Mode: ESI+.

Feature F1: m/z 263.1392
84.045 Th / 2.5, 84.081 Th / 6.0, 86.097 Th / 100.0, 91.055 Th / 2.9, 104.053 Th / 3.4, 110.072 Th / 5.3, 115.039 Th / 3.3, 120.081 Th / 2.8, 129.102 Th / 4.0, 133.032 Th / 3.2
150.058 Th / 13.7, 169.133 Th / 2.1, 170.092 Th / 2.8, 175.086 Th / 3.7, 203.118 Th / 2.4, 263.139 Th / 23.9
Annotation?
Composition C14H19N2O3+; not identified further. May be an in-source fragment. Observed at 138 s.
Annotated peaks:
  263.139 = C14H19N2O3+ precursor
  129.102 = C6H13N2O+
  86.097 = C5H12N+
  84.081 = C5H10N+

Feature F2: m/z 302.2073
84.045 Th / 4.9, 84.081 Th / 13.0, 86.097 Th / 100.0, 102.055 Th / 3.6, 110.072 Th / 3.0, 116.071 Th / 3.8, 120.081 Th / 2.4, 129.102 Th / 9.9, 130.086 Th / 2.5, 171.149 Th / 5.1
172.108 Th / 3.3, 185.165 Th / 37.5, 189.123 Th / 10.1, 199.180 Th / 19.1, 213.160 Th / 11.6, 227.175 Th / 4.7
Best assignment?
Likely formula C14H27N3O4 ([M+H]+, ion C14H28N3O4+). Likely class: Polypeptides. Observed at 138 s.
Annotated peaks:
  227.175 = C12H23N2O2+
  213.160 = C11H21N2O2+
  199.180 = C11H23N2O+
  189.123 = C8H17N2O3+
  185.165 = C10H21N2O+
  171.149 = C9H19N2O+
  129.102 = C6H13N2O+
  86.097 = C5H12N+
  84.081 = C5H10N+
  84.045 = C4H6NO+

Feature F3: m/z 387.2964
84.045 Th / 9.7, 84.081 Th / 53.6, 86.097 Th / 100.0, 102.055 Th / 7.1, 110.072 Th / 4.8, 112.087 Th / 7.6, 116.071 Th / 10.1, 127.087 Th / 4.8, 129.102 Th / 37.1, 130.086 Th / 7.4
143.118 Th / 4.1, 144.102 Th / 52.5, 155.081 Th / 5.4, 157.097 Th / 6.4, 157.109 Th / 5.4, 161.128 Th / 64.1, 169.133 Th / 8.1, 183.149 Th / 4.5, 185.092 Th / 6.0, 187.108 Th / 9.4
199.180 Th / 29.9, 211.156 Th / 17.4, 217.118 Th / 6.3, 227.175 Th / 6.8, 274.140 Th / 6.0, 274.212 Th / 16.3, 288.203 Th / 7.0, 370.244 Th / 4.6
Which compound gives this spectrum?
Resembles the [M+H]+ spectrum of isoleucylisoleucyllysine (CCC(C)C(N)C(=O)NC(C(=O)NC(CCCCN)C(=O)O)C(C)CC, m/z 373.2809); the precursor differs by +CH2. So [M+H]+ of C19H38N4O4. The formula is firmer than the structure. Observed at 141 s.
Annotated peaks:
  274.212 = C13H28N3O3+
  227.175 = C12H23N2O2+
  199.180 = C11H23N2O+
  161.128 = C7H17N2O2+
  144.102 = C7H14NO2+
  143.118 = C7H15N2O+
  130.086 = C6H12NO2+
  129.102 = C6H13N2O+
  116.071 = C5H10NO2+
  110.072 = C5H8N3+
  102.055 = C4H8NO2+
  86.097 = C5H12N+
  84.081 = C5H10N+
  84.045 = C4H6NO+

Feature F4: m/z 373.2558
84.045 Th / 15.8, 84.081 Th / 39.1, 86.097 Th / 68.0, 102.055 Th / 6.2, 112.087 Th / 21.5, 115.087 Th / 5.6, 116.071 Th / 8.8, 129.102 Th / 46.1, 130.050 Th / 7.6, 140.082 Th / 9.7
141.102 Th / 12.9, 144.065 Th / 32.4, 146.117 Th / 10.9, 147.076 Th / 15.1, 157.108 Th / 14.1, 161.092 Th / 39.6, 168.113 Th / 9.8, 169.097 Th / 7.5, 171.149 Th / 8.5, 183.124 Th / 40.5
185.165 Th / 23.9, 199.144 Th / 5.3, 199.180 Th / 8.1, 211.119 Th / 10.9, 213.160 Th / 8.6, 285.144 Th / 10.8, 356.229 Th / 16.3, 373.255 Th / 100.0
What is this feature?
Formula C16H32N6O4 ([M+H]+), rings plus double bonds: 4. No structure assigned. Observed at 142 s.
Annotated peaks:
  373.255 = C16H33N6O4+ precursor
  285.144 = C11H19N5O4+•
  213.160 = C11H21N2O2+
  211.119 = C9H15N4O2+
  199.180 = C11H23N2O+
  199.144 = C10H19N2O2+
  185.165 = C10H21N2O+
  183.124 = C8H15N4O+
  171.149 = C9H19N2O+
  169.097 = C8H13N2O2+
  168.113 = C8H14N3O+
  161.092 = C6H13N2O3+
  157.108 = C6H13N4O+
  147.076 = C5H11N2O3+
  146.117 = C7H16NO2+
  144.065 = C6H10NO3+
  141.102 = C7H13N2O+
  140.082 = C6H10N3O+
  130.050 = C5H8NO3+
  129.102 = C6H13N2O+
  116.071 = C5H10NO2+
  115.087 = C5H11N2O+
  112.087 = C5H10N3+
  102.055 = C4H8NO2+
  86.097 = C5H12N+
  84.081 = C5H10N+
  84.045 = C4H6NO+

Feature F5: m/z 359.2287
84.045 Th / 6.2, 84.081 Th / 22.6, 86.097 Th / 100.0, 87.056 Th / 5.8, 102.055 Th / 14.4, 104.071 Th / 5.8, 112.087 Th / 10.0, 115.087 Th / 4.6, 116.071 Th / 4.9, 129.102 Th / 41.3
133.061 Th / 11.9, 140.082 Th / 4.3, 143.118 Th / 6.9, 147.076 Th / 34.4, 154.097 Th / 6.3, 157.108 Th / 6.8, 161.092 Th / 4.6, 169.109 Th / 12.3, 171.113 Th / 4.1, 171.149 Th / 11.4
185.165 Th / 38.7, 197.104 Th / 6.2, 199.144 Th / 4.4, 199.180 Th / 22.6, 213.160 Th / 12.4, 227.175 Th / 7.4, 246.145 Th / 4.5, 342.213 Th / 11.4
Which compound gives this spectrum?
Likely formula C16H30N4O5 ([M+H]+, ion C16H31N4O5+). Likely class: Polypeptides. Observed at 142 s.
Annotated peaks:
  246.145 = C10H20N3O4+
  227.175 = C12H23N2O2+
  213.160 = C11H21N2O2+
  199.180 = C11H23N2O+
  199.144 = C10H19N2O2+
  197.104 = C8H13N4O2+
  185.165 = C10H21N2O+
  171.149 = C9H19N2O+
  169.109 = C7H13N4O+
  161.092 = C6H13N2O3+
  157.108 = C6H13N4O+
  154.097 = C7H12N3O+
  147.076 = C5H11N2O3+
  143.118 = C7H15N2O+
  140.082 = C6H10N3O+
  133.061 = C4H9N2O3+
  129.102 = C6H13N2O+
  116.071 = C5H10NO2+
  115.087 = C5H11N2O+
  112.087 = C5H10N3+
  104.071 = C4H10NO2+
  102.055 = C4H8NO2+
  87.056 = C3H7N2O+
  86.097 = C5H12N+
  84.081 = C5H10N+
  84.045 = C4H6NO+

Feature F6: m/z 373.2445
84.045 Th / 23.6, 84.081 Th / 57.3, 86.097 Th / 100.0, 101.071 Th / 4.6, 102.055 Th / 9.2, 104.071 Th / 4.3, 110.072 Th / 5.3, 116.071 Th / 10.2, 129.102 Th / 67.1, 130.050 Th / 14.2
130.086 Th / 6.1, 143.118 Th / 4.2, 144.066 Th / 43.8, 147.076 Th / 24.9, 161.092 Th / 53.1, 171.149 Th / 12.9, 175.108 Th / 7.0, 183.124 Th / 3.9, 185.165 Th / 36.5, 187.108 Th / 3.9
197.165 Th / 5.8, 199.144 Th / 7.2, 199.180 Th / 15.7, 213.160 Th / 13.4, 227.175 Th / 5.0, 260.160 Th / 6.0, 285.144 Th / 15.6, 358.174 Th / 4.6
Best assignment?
Likely formula C17H32N4O5 ([M+H]+, ion C17H33N4O5+). Observed at 144 s.
Annotated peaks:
  285.144 = C13H21N2O5+
  260.160 = C11H22N3O4+
  227.175 = C12H23N2O2+
  213.160 = C11H21N2O2+
  199.180 = C11H23N2O+
  199.144 = C10H19N2O2+
  197.165 = C11H21N2O+
  185.165 = C10H21N2O+
  175.108 = C7H15N2O3+
  171.149 = C9H19N2O+
  161.092 = C6H13N2O3+
  147.076 = C5H11N2O3+
  144.066 = C6H10NO3+
  143.118 = C7H15N2O+
  130.086 = C6H12NO2+
  130.050 = C5H8NO3+
  129.102 = C6H13N2O+
  116.071 = C5H10NO2+
  110.072 = C5H8N3+
  104.071 = C4H10NO2+
  102.055 = C4H8NO2+
  101.071 = C4H9N2O+
  86.097 = C5H12N+
  84.081 = C5H10N+
  84.045 = C4H6NO+

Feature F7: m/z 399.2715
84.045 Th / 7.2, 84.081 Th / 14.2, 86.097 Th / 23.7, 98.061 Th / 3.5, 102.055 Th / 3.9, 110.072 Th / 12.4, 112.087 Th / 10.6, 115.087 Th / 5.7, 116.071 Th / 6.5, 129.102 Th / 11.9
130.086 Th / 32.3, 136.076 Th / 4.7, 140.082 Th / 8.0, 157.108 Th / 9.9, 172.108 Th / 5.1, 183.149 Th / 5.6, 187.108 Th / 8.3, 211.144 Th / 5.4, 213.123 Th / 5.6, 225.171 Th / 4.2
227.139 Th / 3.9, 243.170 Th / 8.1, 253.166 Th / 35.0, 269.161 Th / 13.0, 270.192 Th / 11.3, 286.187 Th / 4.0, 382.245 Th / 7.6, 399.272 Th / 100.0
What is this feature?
Likely formula C18H34N6O4 ([M+H]+, ion C18H35N6O4+). Observed at 146 s.
Annotated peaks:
  399.272 = C18H35N6O4+ precursor
  382.245 = C18H32N5O4+
  286.187 = C12H24N5O3+
  270.192 = C12H24N5O2+
  269.161 = C12H21N4O3+
  253.166 = C12H21N4O2+
  243.170 = C12H23N2O3+
  227.139 = C11H19N2O3+
  225.171 = C11H21N4O+
  213.123 = C10H17N2O3+
  211.144 = C11H19N2O2+
  187.108 = C8H15N2O3+
  183.149 = C10H19N2O+
  172.108 = C7H14N3O2+
  157.108 = C6H13N4O+
  140.082 = C6H10N3O+
  136.076 = C8H10NO+
  130.086 = C6H12NO2+
  129.102 = C6H13N2O+
  116.071 = C5H10NO2+
  115.087 = C5H11N2O+
  112.087 = C5H10N3+
  110.072 = C5H8N3+
  102.055 = C4H8NO2+
  98.061 = C5H8NO+
  86.097 = C5H12N+
  84.081 = C5H10N+
  84.045 = C4H6NO+

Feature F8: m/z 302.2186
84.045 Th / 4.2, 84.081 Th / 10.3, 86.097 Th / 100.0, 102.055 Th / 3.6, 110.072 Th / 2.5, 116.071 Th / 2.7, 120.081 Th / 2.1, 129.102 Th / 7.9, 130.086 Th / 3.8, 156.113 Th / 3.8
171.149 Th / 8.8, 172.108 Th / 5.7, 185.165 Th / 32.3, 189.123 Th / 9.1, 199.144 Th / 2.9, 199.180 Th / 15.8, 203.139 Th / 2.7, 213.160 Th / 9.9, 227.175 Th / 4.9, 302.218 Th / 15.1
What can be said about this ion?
Likely formula C13H27N5O3 ([M+H]+, ion C13H28N5O3+). Observed at 148 s.
Annotated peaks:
  302.218 = C13H28N5O3+ precursor
  227.175 = C12H23N2O2+
  213.160 = C11H21N2O2+
  199.180 = C11H23N2O+
  189.123 = C8H17N2O3+
  185.165 = C10H21N2O+
  172.108 = C7H14N3O2+
  171.149 = C9H19N2O+
  129.102 = C6H13N2O+
  86.097 = C5H12N+
  84.081 = C5H10N+
  84.045 = C4H6NO+

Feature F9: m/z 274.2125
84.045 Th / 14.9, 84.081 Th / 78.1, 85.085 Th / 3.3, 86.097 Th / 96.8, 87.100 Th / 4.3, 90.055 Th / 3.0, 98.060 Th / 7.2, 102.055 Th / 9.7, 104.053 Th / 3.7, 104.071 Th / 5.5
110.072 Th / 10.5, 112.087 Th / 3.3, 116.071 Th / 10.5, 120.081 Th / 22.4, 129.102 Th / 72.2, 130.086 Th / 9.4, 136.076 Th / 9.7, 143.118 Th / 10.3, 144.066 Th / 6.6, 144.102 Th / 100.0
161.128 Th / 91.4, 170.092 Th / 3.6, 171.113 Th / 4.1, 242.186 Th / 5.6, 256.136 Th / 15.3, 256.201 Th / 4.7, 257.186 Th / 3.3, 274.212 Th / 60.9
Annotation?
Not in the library, but it fragments like isoleucyl-lysine (CCC(C)C(N)C(=O)NC(CCCCN)C(=O)O) offset by +14.0157 = +CH2. Ion C13H28N3O3+, neutral C13H27N3O3. The formula is firmer than the structure. Observed at 153 s.
Annotated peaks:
  274.212 = C13H28N3O3+ precursor
  257.186 = C13H25N2O3+
  161.128 = C7H17N2O2+
  144.102 = C7H14NO2+
  144.066 = C6H10NO3+
  143.118 = C7H15N2O+
  130.086 = C6H12NO2+
  129.102 = C6H13N2O+
  116.071 = C5H10NO2+
  102.055 = C4H8NO2+
  98.060 = C5H8NO+
  86.097 = C5H12N+
  84.081 = C5H10N+
  84.045 = C4H6NO+

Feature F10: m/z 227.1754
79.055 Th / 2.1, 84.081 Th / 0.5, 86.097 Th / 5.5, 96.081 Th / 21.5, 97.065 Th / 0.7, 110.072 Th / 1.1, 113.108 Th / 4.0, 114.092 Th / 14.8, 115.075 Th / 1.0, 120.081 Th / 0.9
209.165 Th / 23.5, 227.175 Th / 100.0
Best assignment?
Composition C12H23N2O2+; not identified further. Observed at 153 s.
Annotated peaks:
  227.175 = C12H23N2O2+ precursor
  209.165 = C12H21N2O+
  115.075 = C6H11O2+
  114.092 = C6H12NO+
  113.108 = C6H13N2+
  96.081 = C6H10N+
  86.097 = C5H12N+
  79.055 = C6H7+

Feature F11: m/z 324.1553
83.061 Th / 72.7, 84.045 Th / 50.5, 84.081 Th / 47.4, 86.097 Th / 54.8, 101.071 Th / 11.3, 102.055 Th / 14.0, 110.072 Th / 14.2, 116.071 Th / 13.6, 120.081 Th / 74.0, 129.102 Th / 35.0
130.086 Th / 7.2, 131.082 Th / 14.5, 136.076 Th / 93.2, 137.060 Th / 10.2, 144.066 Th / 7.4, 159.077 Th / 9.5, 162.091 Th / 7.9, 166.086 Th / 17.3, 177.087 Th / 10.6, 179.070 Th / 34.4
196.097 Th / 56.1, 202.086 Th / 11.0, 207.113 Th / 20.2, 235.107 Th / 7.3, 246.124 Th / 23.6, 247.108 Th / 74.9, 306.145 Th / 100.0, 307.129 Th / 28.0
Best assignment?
Likely formula C15H21N3O5 ([M+H]+, ion C15H22N3O5+). Likely class: Carboxylic acids and derivatives. Observed at 154 s.
Annotated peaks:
  307.129 = C15H19N2O5+
  306.145 = C15H20N3O4+
  247.108 = C13H15N2O3+
  246.124 = C13H16N3O2+
  207.113 = C11H15N2O2+
  202.086 = C12H12NO2+
  196.097 = C10H14NO3+
  179.070 = C10H11O3+
  177.087 = C6H13N2O4+
  166.086 = C9H12NO2+
  162.091 = C10H12NO+
  159.077 = C6H11N2O3+
  144.066 = C6H10NO3+
  137.060 = C8H9O2+
  136.076 = C8H10NO+
  131.082 = C5H11N2O2+
  130.086 = C6H12NO2+
  129.102 = C6H13N2O+
  116.071 = C5H10NO2+
  110.072 = C5H8N3+
  102.055 = C4H8NO2+
  101.071 = C4H9N2O+
  86.097 = C5H12N+
  84.081 = C5H10N+
  84.045 = C4H6NO+
  83.061 = C4H7N2+
Candidates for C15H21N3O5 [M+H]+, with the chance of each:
  COC(=O)C(Cc1ccc(O)cc1)NC(=O)C(N)CCC(N)=O (in silico): 0.22
  not listed: 0.78

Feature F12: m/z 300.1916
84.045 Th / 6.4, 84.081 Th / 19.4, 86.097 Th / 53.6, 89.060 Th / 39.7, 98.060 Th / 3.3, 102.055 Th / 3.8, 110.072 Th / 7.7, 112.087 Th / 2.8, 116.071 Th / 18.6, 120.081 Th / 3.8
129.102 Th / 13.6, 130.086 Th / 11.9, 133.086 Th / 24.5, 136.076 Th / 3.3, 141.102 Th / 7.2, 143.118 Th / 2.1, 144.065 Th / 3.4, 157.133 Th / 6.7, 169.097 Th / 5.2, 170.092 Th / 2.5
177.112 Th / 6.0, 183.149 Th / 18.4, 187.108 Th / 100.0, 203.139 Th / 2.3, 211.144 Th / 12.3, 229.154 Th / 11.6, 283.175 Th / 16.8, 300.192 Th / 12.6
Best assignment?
Likely formula C14H25N3O4 ([M+H]+, ion C14H26N3O4+). Observed at 155 s.
Annotated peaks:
  300.192 = C14H26N3O4+ precursor
  229.154 = C11H21N2O3+
  211.144 = C11H19N2O2+
  187.108 = C8H15N2O3+
  183.149 = C10H19N2O+
  169.097 = C8H13N2O2+
  157.133 = C8H17N2O+
  141.102 = C7H13N2O+
  130.086 = C6H12NO2+
  129.102 = C6H13N2O+
  116.071 = C5H10NO2+
  110.072 = C5H8N3+
  86.097 = C5H12N+
  84.081 = C5H10N+
  84.045 = C4H6NO+

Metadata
Species named by the depositors: Lingulodinium
Instrument: Q Exactive
Study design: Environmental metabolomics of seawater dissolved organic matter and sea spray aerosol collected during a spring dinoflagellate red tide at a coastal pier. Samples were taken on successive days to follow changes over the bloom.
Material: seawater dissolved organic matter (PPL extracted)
Setting: coastal pier, red tide bloom
Method: positive mode
Dataset: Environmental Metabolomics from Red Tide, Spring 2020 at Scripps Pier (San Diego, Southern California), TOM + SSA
Keywords: DOM, TOM, Environmental Metabolomics, Sea Spray Aerosols, Red Tide, Dinoflagelate
Accession: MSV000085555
